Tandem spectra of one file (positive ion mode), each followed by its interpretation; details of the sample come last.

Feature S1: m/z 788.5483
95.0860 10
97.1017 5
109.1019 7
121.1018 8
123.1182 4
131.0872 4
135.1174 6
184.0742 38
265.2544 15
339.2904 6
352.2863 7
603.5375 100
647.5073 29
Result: PS 36:2, C42H78NO10P, [M+H]+; phosphatidylserine by its class-specific fragments. tR 1052 s.

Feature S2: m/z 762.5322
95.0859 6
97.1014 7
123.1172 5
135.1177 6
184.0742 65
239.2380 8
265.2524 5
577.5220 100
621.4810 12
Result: Fragment formulas: 577.5220 C37H69O4+, 239.2380 C16H31O+, 97.1014 C7H13+. Level 3: PS 34:1 | C40H76NO10P | [M+H]+. tR 1055 s.

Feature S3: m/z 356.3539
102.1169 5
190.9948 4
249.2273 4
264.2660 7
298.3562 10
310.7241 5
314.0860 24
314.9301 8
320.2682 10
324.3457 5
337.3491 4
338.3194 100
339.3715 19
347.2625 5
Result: The ion is C22H46NO2+. (p = 0.97). tR 1059 s.

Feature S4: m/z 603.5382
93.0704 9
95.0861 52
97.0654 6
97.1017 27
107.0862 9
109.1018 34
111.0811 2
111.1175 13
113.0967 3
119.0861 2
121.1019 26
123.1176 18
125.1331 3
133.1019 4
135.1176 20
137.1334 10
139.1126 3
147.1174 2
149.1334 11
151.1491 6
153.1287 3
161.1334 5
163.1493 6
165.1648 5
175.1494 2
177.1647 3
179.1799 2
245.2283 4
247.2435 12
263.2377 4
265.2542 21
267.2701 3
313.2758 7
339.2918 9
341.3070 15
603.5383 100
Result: The ion is C39H71O4+. (p = 1.00). tR 1061 s.

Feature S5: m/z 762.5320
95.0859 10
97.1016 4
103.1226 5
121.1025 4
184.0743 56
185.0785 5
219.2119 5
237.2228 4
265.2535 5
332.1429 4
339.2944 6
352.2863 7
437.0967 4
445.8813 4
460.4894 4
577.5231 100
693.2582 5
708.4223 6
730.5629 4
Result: Fragments: 577.5231 C37H69O4+, 352.2863 C21H38NO3+, 219.2119 C16H27+, 95.0859 C7H11+. [M+H]+ of PS 34:1, C40H76NO10P (rule-based lipid annotation). tR 1064 s.

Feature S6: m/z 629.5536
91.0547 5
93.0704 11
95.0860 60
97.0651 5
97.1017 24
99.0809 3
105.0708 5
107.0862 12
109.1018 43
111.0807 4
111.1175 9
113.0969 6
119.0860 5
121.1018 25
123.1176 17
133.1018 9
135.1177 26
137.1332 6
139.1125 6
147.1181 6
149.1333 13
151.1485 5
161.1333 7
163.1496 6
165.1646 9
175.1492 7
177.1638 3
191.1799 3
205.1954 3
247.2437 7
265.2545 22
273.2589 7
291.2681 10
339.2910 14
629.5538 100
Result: Peaks explained: 135.1177 C10H15+, 109.1018 C8H13+, 95.0860 C7H11+. Tentative composition C41H73O4+. tR 1065 s.

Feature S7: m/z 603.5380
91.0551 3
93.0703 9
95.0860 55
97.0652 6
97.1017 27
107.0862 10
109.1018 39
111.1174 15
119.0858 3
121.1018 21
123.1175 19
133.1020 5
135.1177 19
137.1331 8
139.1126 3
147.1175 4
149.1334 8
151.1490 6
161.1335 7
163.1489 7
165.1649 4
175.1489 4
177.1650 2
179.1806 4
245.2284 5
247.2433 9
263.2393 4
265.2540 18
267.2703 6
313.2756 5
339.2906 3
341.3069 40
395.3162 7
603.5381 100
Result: Main product ions: 341.3069 C21H41O3+, 109.1018 C8H13+, 97.1017 C7H13+, 95.0860 C7H11+. The ion is C39H71O4+. (p = 1.00). tR 1071 s.

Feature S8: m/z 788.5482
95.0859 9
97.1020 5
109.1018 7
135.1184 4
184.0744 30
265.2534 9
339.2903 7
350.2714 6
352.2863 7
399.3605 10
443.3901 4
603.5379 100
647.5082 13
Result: Fragment formulas: 603.5379 C39H71O4+, 352.2863 C21H38NO3+, 339.2903 C21H39O3+, 265.2534 C18H33O+, 109.1018 C8H13+, 95.0859 C7H11+. Fragments are those of a phosphatidylserine. Mass fits PS 36:2, C42H78NO10P, as [M+H]+. tR 1072 s.

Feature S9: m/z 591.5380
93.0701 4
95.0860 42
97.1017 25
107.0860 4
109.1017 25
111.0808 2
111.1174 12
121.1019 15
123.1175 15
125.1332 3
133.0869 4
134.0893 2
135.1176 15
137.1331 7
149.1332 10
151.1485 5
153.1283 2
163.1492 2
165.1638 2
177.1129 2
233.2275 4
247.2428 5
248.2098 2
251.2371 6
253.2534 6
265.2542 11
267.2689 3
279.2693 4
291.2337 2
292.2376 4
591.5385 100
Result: Fragments: 121.1019 C9H13+, 109.1017 C8H13+, 97.1017 C7H13+, 95.0860 C7H11+. The ion is C38H71O4+. Likely class: Glycerolipids. (p = 1.00). tR 1082 s.

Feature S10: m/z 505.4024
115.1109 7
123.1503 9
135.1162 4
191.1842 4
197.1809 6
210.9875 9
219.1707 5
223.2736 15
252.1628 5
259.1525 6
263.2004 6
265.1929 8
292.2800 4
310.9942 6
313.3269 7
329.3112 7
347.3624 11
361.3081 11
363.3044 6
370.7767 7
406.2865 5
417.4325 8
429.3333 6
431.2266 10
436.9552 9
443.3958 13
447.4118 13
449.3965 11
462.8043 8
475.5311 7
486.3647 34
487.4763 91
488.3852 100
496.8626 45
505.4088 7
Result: Unknown. tR 1092 s.

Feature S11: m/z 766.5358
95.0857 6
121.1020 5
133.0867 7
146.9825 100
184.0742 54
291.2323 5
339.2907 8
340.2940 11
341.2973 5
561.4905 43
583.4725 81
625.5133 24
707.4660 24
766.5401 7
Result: Fragment formulas: 707.4660 C38H69NaO8P+, 561.4905 C36H65O4+, 339.2907 C21H39O3+, 146.9825 C2H5NaO4P+. The ion is C41H78NNaO8P+. (p = 0.99). tR 1094 s.

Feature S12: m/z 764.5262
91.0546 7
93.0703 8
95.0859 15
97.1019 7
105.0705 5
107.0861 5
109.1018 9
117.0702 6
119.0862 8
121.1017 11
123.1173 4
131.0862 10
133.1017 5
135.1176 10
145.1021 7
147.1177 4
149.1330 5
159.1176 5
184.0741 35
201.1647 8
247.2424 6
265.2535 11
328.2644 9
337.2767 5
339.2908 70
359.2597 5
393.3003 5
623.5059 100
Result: Assigned ions: 339.2908 C21H39O3+, 184.0741 C5H15NO4P+. The ion is C43H75NO8P+. Likely class: Glycerophospholipids. (p = 1.00). tR 1101 s.

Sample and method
Organism or sample type: Homo sapiens
Mass spectrometer: LTQ Orbitrap Velos
Study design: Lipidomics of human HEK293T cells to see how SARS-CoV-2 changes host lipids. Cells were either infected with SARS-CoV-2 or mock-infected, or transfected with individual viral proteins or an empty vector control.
Sample metadata: treatment: viral protein orf10 plasmid; time: 48 h; strain: HEK293T; material: cells
Dataset: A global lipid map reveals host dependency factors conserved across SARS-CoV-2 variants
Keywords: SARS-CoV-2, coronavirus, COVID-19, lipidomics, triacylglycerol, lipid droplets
